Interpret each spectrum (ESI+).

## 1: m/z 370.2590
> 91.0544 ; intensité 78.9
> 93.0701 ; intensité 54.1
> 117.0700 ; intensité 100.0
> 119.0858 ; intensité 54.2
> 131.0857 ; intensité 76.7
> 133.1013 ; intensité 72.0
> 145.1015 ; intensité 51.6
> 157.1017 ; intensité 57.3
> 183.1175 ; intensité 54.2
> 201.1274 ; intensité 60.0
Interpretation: The ion is C20H36NO5+. Elutes at 7.7 min.
Peak formulas, by exact mass: 91.0544 C7H7+; 93.0701 C7H9+; 117.0700 C9H9+; 119.0858 C9H11+; 131.0857 C10H11+; 133.1013 C10H13+; 157.1017 C12H13+; 183.1175 C14H15+; 201.1274 C14H17O+

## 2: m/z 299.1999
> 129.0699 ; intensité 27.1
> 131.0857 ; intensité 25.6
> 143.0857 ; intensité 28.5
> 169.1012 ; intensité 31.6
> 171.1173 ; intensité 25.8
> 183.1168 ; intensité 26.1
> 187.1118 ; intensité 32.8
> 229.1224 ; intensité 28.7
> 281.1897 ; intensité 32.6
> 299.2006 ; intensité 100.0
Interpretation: The ion is C20H27O2+. Elutes at 7.7 min.
Peak formulas, by exact mass: 129.0699 C10H9+; 131.0857 C10H11+; 143.0857 C11H11+; 169.1012 C13H13+; 171.1173 C13H15+; 183.1168 C14H15+; 187.1118 C13H15O+; 229.1224 C15H17O2+; 281.1897 C20H25O+; 299.2006 C20H27O2+ precursor

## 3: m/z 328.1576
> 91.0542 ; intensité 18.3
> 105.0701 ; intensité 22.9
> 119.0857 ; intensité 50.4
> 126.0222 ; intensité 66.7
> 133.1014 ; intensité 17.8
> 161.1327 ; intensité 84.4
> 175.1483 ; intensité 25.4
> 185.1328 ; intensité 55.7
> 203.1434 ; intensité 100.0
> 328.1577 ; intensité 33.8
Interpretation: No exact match. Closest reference: FA 20:4 amide of taurine ([M+H]+ 412.2516), shifted by -84.0939 (-C6H12). Likely C16H25NO4S, observed as [M+H]+. The formula is firmer than the structure. Elutes at 7.7 min.
Peak formulas, by exact mass: 91.0542 C7H7+; 105.0701 C8H9+; 119.0857 C9H11+; 126.0222 C2H8NO3S+; 133.1014 C10H13+; 161.1327 C12H17+; 175.1483 C13H19+; 185.1328 C14H17+; 203.1434 C14H19O+; 328.1577 C16H26NO4S+ precursor

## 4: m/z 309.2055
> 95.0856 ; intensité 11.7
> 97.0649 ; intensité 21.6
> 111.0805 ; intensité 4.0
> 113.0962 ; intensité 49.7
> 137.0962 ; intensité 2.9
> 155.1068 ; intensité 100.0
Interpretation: The ion is C18H29O4+. Elutes at 7.8 min.
Peak formulas, by exact mass: 95.0856 C7H11+; 97.0649 C6H9O+; 113.0962 C7H13O+; 155.1068 C9H15O2+

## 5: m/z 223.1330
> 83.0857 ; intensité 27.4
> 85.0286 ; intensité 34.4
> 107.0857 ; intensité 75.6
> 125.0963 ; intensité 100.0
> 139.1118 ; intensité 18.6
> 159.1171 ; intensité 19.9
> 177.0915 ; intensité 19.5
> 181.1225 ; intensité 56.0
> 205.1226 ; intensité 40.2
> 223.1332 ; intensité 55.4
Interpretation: The ion is C13H19O3+. Elutes at 7.9 min.
Peak formulas, by exact mass: 83.0857 C6H11+; 85.0286 C4H5O2+; 107.0857 C8H11+; 125.0963 C8H13O+; 139.1118 C9H15O+; 159.1171 C12H15+; 177.0915 C11H13O2+; 181.1225 C11H17O2+; 205.1226 C13H17O2+; 223.1332 C13H19O3+ precursor

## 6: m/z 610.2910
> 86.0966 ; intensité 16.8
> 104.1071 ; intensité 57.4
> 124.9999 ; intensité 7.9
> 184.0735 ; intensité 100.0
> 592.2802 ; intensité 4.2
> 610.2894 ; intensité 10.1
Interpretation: C34H45NO7P+ fits the precursor and fragments; [M+H]+ of C34H44NO7P. Structure not assigned. Elutes at 7.9 min.
Peak formulas, by exact mass: 86.0966 C5H12N+; 104.1071 C5H14NO+; 124.9999 C2H6O4P+; 184.0735 C5H15NO4P+; 592.2802 C34H43NO6P+; 610.2894 C34H45NO7P+ precursor

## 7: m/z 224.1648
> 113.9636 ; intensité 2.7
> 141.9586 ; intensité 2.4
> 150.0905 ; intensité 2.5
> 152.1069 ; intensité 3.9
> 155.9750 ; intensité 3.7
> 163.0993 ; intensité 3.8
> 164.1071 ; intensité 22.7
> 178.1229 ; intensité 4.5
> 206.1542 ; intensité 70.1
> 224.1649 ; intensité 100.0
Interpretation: C13H22NO2+; most likely C13H21NO2 as [M+H]+. No structure assigned. Elutes at 8.0 min.
Peak formulas, by exact mass: 152.1069 C9H14NO+; 164.1071 C10H14NO+; 178.1229 C11H16NO+; 206.1542 C13H20NO+; 224.1649 C13H22NO2+ precursor

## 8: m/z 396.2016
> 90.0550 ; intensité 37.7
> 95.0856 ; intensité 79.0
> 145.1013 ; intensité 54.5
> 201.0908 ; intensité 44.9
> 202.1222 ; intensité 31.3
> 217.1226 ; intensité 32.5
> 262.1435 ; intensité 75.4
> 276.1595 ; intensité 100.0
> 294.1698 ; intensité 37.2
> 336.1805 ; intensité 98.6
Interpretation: The ion is C20H30NO7+. Elutes at 8.0 min.
Peak formulas, by exact mass: 90.0550 C3H8NO2+; 95.0856 C7H11+; 201.0908 C13H13O2+; 202.1222 C13H16NO+; 217.1226 C14H17O2+; 262.1435 C15H20NO3+; 276.1595 C16H22NO3+; 294.1698 C16H24NO4+; 336.1805 C18H26NO5+

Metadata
Source given for the study: environmental samples
Acquired on: Q Exactive
Study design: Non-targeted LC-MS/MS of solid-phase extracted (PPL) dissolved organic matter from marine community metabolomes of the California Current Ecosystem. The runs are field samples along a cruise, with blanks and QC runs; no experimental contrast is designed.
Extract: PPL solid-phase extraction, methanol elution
Latitude and longitude as deposited: 34.85 N, 121.55 W
Method: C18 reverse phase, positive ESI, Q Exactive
Material: seawater dissolved organic matter
Data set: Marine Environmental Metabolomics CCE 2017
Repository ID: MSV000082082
